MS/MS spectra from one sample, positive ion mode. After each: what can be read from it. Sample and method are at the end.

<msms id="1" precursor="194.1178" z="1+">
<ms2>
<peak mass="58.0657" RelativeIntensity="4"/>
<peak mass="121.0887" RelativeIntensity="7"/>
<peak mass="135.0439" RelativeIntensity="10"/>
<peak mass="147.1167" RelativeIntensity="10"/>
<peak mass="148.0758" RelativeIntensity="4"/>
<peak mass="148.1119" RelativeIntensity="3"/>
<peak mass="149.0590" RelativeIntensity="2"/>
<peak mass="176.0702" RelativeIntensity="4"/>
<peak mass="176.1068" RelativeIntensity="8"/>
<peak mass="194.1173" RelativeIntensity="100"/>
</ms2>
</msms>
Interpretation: Peaks explained: 176.1068 C11H14NO+, 148.0758 C9H10NO+, 135.0439 C8H7O2+, 58.0657 C3H8N+. The ion is C11H16NO2+. Confidence 1.00. tR 1.2 min.

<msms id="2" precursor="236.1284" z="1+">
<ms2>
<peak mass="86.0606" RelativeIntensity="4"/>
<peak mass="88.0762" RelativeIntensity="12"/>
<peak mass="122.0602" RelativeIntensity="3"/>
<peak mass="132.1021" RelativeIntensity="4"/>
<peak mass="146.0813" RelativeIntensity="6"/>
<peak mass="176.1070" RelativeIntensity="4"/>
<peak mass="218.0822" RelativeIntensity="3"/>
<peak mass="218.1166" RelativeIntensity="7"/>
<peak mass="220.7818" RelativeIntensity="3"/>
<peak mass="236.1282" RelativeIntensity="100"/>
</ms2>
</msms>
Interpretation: The ion is C13H18NO3+. Confidence 0.95. tR 0.9 min.

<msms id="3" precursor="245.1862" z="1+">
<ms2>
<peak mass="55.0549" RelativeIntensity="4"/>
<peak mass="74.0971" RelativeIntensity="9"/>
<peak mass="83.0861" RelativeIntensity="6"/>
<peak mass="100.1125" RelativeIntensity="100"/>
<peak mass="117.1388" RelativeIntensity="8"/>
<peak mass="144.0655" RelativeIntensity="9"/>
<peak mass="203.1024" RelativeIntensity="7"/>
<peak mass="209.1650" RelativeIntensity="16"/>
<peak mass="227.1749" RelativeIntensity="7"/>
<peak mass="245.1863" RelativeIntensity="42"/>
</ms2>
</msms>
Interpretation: Peaks explained: 209.1650 C12H21N2O+, 144.0655 C6H10NO3+, 117.1388 C6H17N2+, 100.1125 C6H14N+, 83.0861 C6H11+, 74.0971 C4H12N+. Ion C12H25N2O3+, likely [M+H]+ of C12H24N2O3; structure open. Confidence 0.96. tR 1.2 min.
Chance of each structure for C12H24N2O3 [M+H]+: 6-(6-aminohexylamino)-6-oxohexanoic acid, NCCCCCCNC(=O)CCCCC(=O)O (in silico) 0.19; something else 0.81

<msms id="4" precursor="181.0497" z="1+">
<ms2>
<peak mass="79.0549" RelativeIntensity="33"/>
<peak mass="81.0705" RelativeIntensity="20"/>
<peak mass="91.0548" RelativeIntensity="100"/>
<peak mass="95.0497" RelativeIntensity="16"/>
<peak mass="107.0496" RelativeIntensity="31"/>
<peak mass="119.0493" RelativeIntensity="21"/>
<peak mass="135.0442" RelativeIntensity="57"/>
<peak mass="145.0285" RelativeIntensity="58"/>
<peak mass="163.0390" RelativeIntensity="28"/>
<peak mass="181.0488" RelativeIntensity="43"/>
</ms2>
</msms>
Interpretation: Fragments: 145.0285 C9H5O2+, 135.0442 C8H7O2+, 91.0548 C7H7+, 79.0549 C6H7+. The ion is C9H9O4+. Confidence 1.00. tR 1.1 min.

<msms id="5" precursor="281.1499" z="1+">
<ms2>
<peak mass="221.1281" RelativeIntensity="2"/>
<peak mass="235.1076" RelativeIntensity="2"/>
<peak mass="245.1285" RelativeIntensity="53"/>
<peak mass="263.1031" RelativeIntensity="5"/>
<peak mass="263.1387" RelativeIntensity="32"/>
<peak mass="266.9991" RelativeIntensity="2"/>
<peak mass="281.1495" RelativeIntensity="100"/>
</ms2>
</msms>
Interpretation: The ion is C14H21N2O4+. Confidence 0.99. tR 1.2 min.
Chance of each structure for C14H20N2O4 [M+H]+: NCCCC(NC(Cc1ccccc1)C(=O)O)C(=O)O 0.16; 2,5-bis(propylamino)terephthalic acid, CCCNc1cc(C(=O)O)c(NCCC)cc1C(=O)O 0.09; something else 0.75

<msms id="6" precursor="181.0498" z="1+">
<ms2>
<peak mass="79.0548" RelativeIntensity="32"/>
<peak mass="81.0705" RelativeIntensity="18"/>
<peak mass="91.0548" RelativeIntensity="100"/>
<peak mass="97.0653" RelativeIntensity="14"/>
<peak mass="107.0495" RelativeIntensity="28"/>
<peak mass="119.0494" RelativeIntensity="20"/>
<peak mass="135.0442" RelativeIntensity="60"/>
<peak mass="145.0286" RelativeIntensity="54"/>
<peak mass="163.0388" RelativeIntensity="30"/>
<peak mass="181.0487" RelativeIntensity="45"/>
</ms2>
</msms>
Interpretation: The ion is C9H9O4+. Confidence 1.00. tR 1.0 min.

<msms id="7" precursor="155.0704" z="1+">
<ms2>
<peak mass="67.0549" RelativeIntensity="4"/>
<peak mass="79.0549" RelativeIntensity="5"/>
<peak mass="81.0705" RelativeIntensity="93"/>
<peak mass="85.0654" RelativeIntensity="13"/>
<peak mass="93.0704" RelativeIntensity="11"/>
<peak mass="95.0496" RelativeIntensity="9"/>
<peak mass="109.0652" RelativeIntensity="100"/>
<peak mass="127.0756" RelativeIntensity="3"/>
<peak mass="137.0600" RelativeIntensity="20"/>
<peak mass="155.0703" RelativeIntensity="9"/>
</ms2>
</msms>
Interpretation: Ion C8H11O3+, likely [M+H]+ of C8H10O3; structure open. Confidence 0.75. tR 1.2 min.

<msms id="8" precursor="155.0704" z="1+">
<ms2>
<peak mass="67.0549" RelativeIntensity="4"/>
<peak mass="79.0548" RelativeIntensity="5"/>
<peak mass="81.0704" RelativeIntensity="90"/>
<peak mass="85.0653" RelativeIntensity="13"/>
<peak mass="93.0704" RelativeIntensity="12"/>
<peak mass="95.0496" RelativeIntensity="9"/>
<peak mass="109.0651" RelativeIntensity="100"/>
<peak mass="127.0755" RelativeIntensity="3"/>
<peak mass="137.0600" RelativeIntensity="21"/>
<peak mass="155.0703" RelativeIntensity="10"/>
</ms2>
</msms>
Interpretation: Fragments: 137.0600 C8H9O2+, 109.0651 C7H9O+, 85.0653 C5H9O+, 81.0704 C6H9+. Ion C8H11O3+, likely [M+H]+ of C8H10O3; structure open. Confidence 0.75. tR 1.4 min.

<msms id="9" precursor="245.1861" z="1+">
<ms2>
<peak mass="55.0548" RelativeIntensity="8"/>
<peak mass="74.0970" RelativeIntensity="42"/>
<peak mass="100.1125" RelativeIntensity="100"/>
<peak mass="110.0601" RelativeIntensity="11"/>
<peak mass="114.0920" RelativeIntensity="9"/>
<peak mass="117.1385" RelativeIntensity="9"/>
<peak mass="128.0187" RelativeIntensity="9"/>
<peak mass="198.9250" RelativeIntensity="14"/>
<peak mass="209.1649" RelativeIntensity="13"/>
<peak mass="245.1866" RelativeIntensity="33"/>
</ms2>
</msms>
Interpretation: Ion C12H25N2O3+, likely [M+H]+ of C12H24N2O3; structure open. Confidence 0.90. tR 1.3 min.
Chance of each structure for C12H24N2O3 [M+H]+: 6-(6-aminohexylamino)-6-oxohexanoic acid, NCCCCCCNC(=O)CCCCC(=O)O (in silico) 0.19; something else 0.81

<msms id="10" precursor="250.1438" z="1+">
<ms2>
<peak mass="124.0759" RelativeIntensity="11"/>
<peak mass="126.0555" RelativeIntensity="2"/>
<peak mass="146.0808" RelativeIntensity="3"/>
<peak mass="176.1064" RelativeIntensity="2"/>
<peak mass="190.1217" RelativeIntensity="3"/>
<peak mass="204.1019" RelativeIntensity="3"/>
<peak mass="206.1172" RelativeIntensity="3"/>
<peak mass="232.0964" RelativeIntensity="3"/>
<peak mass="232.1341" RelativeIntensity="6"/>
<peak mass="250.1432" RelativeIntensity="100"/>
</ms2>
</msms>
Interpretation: The ion is C14H20NO3+. Confidence 0.98. tR 1.4 min.

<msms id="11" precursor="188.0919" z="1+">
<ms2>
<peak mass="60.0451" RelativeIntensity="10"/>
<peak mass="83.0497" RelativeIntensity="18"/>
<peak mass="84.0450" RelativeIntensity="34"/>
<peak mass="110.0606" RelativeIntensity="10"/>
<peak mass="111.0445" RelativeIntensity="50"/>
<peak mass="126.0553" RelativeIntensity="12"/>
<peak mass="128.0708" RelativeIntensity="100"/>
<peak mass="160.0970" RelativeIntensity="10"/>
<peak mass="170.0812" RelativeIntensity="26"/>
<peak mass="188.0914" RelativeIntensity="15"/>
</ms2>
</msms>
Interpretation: The ion is C8H14NO4+. Class: Organooxygen compounds. May be an in-source fragment. Confidence 1.00. tR 1.2 min.

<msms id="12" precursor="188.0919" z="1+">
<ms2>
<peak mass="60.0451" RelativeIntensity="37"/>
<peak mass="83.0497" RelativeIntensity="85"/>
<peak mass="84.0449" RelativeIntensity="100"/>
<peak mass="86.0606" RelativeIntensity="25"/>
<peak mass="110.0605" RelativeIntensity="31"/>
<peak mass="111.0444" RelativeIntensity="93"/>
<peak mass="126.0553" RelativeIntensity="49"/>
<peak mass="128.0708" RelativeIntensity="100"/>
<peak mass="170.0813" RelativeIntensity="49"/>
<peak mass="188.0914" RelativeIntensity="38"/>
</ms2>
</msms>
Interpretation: Assigned ions: 128.0708 C6H10NO2+, 84.0449 C4H6NO+. The ion is C8H14NO4+. Class: Organooxygen compounds. Confidence 1.00. tR 1.4 min.

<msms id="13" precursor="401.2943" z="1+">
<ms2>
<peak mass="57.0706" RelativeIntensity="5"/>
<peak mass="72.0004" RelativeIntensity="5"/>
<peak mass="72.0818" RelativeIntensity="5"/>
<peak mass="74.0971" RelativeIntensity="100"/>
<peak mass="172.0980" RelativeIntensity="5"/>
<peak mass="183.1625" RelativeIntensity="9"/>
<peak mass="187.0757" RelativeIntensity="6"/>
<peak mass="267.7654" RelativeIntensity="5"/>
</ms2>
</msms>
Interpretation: Unknown. tR 1.3 min.

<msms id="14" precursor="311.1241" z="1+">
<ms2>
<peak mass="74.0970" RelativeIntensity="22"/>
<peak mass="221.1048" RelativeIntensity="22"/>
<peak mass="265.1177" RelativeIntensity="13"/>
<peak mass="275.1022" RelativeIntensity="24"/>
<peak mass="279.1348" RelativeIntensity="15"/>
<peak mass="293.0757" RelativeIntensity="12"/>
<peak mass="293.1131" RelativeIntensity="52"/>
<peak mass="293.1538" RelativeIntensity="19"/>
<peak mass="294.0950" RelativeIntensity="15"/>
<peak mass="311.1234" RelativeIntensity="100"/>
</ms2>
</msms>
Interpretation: The ion is C14H19N2O6+. Confidence 0.97. tR 1.1 min.
Chance of each structure for C14H18N2O6 [M+H]+: NC(=O)CCC(NC(Cc1ccc(O)cc1)C(=O)O)C(=O)O 0.44; O=C(O)CCCCN=CC=C1C=C(C(=O)O)NC(C(=O)O)C1 0.15; O=C(O)CCCNC1=CC(=O)C(NCCCC(=O)O)=CC1=O 0.06; Valine-betaxanthin, CC(C)C(N=CC=C1C=C(C(=O)O)NC(C(=O)O)C1)C(=O)O 0.05; something else 0.30

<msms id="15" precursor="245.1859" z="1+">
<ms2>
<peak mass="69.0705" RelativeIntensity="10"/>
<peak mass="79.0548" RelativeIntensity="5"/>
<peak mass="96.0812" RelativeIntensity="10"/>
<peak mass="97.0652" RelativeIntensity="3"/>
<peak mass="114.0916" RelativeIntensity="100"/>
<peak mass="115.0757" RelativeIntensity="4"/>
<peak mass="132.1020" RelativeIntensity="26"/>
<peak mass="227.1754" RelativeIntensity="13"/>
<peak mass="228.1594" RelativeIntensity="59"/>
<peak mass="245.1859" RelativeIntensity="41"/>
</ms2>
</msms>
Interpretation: The ion is C12H25N2O3+. Class: Fatty Acyls. Confidence 1.00. tR 1.4 min.

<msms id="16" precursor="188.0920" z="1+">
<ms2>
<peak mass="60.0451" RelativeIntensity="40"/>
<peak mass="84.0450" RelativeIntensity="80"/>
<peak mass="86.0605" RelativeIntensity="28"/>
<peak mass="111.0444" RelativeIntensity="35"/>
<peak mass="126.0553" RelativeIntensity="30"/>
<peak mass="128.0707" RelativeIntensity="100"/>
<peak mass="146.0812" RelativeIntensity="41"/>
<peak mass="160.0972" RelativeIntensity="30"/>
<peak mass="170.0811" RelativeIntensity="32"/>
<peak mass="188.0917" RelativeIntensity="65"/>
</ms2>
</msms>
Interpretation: Assigned ions: 146.0812 C6H12NO3+, 128.0707 C6H10NO2+, 84.0450 C4H6NO+. The ion is C8H14NO4+. Class: Organooxygen compounds. Confidence 1.00. tR 1.1 min.

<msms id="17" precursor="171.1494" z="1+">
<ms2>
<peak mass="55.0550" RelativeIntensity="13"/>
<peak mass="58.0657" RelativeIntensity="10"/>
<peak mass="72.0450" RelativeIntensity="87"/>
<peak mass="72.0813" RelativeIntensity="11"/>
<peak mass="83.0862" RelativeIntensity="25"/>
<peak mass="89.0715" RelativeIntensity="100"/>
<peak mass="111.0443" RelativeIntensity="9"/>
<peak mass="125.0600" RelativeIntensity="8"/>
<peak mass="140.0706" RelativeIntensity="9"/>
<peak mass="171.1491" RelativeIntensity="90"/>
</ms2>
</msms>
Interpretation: Ion C9H19N2O+, likely [M+H]+ of C9H18N2O; structure open. Confidence 0.93. tR 1.2 min.
Chance of each structure for C9H18N2O [M+H]+: 3-Cyclohexyl-1,1-dimethylurea, CN(C)C(=O)NC1CCCCC1 0.43; something else 0.57

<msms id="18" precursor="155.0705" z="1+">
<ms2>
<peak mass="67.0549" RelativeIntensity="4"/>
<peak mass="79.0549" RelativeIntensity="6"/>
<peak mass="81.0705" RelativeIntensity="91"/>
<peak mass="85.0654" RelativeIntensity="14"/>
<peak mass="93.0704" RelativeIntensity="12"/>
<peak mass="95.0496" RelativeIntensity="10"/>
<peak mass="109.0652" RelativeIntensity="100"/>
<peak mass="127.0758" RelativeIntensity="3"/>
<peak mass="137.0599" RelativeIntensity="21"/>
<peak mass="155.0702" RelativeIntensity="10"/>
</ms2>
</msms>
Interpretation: Fragment formulas: 109.0652 C7H9O+, 81.0705 C6H9+. Ion C8H11O3+, likely [M+H]+ of C8H10O3; structure open. Confidence 0.75. tR 1.1 min.

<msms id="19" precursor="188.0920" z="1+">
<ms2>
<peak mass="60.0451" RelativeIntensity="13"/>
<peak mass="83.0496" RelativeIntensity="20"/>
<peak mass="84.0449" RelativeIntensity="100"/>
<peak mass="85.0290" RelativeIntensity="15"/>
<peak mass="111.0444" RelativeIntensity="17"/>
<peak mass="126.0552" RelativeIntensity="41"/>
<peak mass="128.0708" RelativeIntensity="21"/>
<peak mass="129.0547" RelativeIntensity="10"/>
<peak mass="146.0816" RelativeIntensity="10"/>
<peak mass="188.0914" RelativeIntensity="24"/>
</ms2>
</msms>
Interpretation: The ion is C8H14NO4+. Class: Organooxygen compounds. Confidence 1.00. tR 1.0 min.

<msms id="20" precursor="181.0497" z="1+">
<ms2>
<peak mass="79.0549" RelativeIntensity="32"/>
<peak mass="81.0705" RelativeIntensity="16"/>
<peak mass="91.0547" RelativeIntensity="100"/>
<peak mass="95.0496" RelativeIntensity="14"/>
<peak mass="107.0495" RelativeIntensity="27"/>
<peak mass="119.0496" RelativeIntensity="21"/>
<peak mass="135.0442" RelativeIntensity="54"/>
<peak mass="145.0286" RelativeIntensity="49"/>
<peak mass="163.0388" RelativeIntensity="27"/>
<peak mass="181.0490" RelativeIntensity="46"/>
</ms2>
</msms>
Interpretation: Assigned ions: 163.0388 C9H7O3+, 135.0442 C8H7O2+, 107.0495 C7H7O+, 91.0547 C7H7+, 81.0705 C6H9+, 79.0549 C6H7+. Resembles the [M+H]+ spectrum of Cantharidin (CC12C(=O)OC(=O)C1(C)C1CCC2O1, m/z 197.0808); the precursor differs by -CH4. Likely C9H8O4, observed as [M+H]+. The link is tentative. tR 1.2 min.

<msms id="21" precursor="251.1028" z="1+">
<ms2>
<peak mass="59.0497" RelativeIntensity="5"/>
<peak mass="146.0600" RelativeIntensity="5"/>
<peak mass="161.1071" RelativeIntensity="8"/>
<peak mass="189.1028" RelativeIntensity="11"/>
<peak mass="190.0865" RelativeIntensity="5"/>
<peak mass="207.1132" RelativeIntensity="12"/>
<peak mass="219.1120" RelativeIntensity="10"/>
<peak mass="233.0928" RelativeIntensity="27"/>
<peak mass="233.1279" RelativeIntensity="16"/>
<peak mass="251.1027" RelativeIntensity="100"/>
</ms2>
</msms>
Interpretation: The ion is C12H15N2O4+. Confidence 1.00. tR 1.3 min.

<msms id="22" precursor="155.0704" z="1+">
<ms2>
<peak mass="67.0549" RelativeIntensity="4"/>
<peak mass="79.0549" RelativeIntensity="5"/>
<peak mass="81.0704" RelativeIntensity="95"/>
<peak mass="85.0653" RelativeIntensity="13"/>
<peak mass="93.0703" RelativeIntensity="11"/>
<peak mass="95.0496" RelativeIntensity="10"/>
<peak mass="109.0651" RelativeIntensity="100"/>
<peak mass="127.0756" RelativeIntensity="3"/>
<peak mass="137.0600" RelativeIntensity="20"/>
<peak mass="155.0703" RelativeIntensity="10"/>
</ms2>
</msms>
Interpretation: Ion C8H11O3+, likely [M+H]+ of C8H10O3; structure open. Confidence 0.75. tR 1.3 min.

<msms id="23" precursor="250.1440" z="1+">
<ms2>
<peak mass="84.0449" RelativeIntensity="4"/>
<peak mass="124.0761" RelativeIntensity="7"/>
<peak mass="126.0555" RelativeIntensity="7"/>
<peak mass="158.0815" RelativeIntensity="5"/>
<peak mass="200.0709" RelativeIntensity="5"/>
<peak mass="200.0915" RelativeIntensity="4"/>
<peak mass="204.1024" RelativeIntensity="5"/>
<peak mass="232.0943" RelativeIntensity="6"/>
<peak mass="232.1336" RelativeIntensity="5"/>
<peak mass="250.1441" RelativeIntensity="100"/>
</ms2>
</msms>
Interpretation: The ion is C14H20NO3+. Confidence 0.97. tR 1.3 min.

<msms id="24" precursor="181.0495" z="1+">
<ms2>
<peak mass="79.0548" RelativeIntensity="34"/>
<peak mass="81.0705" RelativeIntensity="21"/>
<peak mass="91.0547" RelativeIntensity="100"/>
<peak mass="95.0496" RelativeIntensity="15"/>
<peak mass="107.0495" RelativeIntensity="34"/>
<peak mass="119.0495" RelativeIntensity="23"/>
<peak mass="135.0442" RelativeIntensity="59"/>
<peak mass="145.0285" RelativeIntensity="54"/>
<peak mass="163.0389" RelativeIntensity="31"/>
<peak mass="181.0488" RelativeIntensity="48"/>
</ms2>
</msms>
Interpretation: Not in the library, but it fragments like Cantharidin (CC12C(=O)OC(=O)C1(C)C1CCC2O1) offset by -16.0313 = -CH4. Likely C9H8O4, observed as [M+H]+. The formula is firmer than the structure. tR 1.4 min.

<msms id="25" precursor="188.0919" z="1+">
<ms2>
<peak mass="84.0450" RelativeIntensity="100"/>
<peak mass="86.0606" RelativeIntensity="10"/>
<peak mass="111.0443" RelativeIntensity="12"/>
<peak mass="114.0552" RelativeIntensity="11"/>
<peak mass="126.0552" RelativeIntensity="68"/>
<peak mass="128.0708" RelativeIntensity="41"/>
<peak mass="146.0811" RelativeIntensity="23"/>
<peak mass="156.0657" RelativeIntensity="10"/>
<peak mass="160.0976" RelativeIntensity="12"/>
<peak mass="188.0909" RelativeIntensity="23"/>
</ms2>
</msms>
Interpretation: Fragment formulas: 128.0708 C6H10NO2+, 126.0552 C6H8NO2+, 84.0450 C4H6NO+. The ion is C8H14NO4+. Class: Organooxygen compounds. Confidence 1.00. tR 1.3 min.

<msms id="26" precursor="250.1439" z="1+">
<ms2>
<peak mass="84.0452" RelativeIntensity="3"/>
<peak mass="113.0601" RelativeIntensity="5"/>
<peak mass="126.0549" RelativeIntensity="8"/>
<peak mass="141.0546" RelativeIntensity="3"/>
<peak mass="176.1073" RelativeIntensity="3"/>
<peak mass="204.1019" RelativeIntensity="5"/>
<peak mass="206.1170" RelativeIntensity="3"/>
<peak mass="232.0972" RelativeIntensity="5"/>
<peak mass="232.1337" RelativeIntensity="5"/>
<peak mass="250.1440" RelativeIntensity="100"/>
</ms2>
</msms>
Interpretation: Fragment formulas: 232.1337 C14H18NO2+, 204.1019 C12H14NO2+, 126.0549 C6H8NO2+, 113.0601 C6H9O2+. The ion is C14H20NO3+. Confidence 0.97. tR 1.2 min.

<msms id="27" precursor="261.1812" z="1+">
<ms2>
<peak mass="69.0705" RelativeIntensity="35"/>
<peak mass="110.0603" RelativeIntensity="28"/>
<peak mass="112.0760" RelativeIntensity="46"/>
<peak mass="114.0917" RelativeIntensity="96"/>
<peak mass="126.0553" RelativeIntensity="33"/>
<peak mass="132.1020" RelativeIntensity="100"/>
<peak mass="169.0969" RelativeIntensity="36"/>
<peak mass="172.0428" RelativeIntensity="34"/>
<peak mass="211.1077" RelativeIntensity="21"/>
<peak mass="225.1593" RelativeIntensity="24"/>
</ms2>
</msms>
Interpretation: Peaks explained: 132.1020 C6H14NO2+, 114.0917 C6H12NO+, 112.0760 C6H10NO+. Ion C12H25N2O4+, likely [M+H]+ of C12H24N2O4; structure open. Confidence 0.95. tR 1.2 min.

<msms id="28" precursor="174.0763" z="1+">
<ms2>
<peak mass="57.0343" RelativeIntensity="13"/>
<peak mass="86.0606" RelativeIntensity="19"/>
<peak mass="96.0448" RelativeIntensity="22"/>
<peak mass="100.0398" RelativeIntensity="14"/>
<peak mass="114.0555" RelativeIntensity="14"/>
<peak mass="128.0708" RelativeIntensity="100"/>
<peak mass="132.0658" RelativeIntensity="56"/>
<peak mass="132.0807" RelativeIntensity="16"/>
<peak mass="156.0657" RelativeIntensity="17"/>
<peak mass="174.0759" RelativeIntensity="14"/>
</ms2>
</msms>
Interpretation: Ion C7H12NO4+, likely [M+H]+ of C7H11NO4; structure open. Confidence 0.97. tR 1.4 min.

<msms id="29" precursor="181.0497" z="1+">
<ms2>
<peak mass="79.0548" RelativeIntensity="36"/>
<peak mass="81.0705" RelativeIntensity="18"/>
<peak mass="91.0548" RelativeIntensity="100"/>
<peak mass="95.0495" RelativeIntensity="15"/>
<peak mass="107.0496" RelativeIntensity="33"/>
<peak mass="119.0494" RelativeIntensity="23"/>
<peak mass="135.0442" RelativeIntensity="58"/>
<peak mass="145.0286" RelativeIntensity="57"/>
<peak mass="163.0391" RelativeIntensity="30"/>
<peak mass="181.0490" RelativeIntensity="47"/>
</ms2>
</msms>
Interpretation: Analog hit: Cantharidin | CC12C(=O)OC(=O)C1(C)C1CCC2O1 | [M+H]+ | delta -16.0313 | -CH4. So [M+H]+ of C9H8O4. The formula is firmer than the structure. tR 1.3 min.

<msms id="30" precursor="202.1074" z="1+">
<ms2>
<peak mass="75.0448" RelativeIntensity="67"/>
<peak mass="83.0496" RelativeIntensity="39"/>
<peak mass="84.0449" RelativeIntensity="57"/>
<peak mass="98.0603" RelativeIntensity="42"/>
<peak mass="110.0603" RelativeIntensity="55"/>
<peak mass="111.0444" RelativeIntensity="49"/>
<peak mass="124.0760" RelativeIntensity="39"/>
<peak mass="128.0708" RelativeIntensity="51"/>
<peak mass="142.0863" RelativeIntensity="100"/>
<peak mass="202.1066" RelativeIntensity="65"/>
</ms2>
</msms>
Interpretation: The ion is C9H16NO4+. Confidence 1.00. tR 1.4 min.

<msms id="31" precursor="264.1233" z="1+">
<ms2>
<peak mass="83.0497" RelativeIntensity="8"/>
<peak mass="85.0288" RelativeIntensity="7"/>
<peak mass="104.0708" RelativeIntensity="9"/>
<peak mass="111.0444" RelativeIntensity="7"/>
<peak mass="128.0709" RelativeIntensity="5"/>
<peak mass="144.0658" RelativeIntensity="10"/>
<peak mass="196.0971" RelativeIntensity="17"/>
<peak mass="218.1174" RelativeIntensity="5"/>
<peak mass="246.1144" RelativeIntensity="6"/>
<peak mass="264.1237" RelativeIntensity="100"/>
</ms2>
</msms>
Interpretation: The ion is C14H18NO4+. Confidence 0.99. tR 1.1 min.

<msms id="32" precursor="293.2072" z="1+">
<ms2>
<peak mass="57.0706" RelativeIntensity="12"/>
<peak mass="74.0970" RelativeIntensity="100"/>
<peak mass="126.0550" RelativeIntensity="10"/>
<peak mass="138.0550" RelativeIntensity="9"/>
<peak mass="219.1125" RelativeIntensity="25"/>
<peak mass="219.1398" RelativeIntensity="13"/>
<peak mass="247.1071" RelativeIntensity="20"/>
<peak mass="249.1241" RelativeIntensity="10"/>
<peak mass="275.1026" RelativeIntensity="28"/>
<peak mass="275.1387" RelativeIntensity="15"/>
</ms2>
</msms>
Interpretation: The ion is C13H29N2O5+. This ion alone may not settle the call. Confidence 0.93. tR 1.3 min.

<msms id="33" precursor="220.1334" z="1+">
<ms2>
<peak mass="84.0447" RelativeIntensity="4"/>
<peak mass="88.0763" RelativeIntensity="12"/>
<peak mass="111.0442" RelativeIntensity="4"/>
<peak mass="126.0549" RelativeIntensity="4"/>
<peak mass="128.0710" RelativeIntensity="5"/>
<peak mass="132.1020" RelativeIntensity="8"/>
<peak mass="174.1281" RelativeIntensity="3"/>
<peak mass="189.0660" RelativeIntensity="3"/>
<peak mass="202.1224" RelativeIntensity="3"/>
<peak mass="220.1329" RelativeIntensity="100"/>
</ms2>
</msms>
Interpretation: The ion is C13H18NO2+. Confidence 0.98. tR 1.3 min.

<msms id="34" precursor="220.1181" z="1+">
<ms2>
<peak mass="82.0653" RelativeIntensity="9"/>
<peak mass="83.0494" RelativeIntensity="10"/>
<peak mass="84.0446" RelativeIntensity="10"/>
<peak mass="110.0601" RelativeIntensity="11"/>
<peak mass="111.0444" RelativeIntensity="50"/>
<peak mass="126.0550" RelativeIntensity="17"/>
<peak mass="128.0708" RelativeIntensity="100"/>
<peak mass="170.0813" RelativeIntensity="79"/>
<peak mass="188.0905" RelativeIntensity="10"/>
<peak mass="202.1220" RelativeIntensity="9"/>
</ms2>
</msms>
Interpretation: Assigned ions: 170.0813 C8H12NO3+, 128.0708 C6H10NO2+, 126.0550 C6H8NO2+, 111.0444 C6H7O2+, 110.0601 C6H8NO+, 83.0494 C5H7O+. Ion C9H18NO5+, likely [M+H]+ of C9H17NO5; structure open. Class: Organooxygen compounds. Confidence 0.96. tR 1.2 min.

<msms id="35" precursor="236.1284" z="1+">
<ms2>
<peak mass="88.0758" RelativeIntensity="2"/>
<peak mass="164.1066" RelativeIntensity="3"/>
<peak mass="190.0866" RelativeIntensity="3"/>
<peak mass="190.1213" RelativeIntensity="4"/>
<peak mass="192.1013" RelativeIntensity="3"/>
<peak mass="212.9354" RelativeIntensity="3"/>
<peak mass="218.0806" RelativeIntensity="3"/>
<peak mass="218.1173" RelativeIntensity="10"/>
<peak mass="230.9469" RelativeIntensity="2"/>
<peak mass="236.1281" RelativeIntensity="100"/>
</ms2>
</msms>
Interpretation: The ion is C13H18NO3+. Confidence 0.95. tR 1.1 min.

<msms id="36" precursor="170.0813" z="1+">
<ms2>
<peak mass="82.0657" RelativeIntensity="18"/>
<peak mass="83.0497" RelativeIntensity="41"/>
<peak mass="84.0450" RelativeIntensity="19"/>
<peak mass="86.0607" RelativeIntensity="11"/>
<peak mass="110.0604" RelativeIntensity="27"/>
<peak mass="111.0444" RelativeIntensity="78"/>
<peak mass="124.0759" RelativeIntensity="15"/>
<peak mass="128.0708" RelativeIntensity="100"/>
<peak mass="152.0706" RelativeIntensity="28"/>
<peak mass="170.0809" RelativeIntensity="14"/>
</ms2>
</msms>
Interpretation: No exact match. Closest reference: 2-Acetamidophenol, CC(=O)Nc1ccccc1O ([M+H]+ 152.0706), shifted by +18.0106 (+H2O). Ion formula C8H12NO3+. Treat the relationship as a lead only. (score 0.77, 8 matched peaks) Possibly an in-source product of scan 34. tR 1.2 min.

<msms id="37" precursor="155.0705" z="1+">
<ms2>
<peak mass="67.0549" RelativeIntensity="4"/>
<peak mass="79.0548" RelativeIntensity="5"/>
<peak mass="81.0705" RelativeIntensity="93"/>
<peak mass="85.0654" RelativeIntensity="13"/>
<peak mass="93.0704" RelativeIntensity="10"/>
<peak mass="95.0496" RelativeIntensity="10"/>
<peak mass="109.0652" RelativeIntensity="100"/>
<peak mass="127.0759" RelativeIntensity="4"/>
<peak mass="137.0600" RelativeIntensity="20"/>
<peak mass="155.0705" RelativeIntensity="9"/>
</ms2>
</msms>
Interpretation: Assigned ions: 109.0652 C7H9O+, 81.0705 C6H9+. Ion C8H11O3+, likely [M+H]+ of C8H10O3; structure open. Confidence 0.75. tR 1.0 min.

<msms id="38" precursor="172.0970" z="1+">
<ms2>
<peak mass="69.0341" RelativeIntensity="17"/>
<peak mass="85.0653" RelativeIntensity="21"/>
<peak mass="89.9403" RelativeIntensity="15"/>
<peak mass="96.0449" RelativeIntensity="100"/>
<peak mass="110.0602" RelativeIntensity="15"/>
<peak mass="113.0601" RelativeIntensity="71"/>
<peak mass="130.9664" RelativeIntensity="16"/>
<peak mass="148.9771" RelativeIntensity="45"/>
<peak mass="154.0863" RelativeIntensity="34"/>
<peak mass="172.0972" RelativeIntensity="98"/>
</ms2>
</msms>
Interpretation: Main product ions: 154.0863 C8H12NO2+, 113.0601 C6H9O2+, 96.0449 C5H6NO+. The ion is C8H14NO3+. Confidence 0.99. tR 1.2 min.

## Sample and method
Source given for the study: environmental samples
MS platform: Q Exactive
Study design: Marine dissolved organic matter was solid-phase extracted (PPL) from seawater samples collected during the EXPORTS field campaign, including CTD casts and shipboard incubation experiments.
Method: LC-MS/MS positive mode, Q Exactive
Setting: CTD cast seawater
Material: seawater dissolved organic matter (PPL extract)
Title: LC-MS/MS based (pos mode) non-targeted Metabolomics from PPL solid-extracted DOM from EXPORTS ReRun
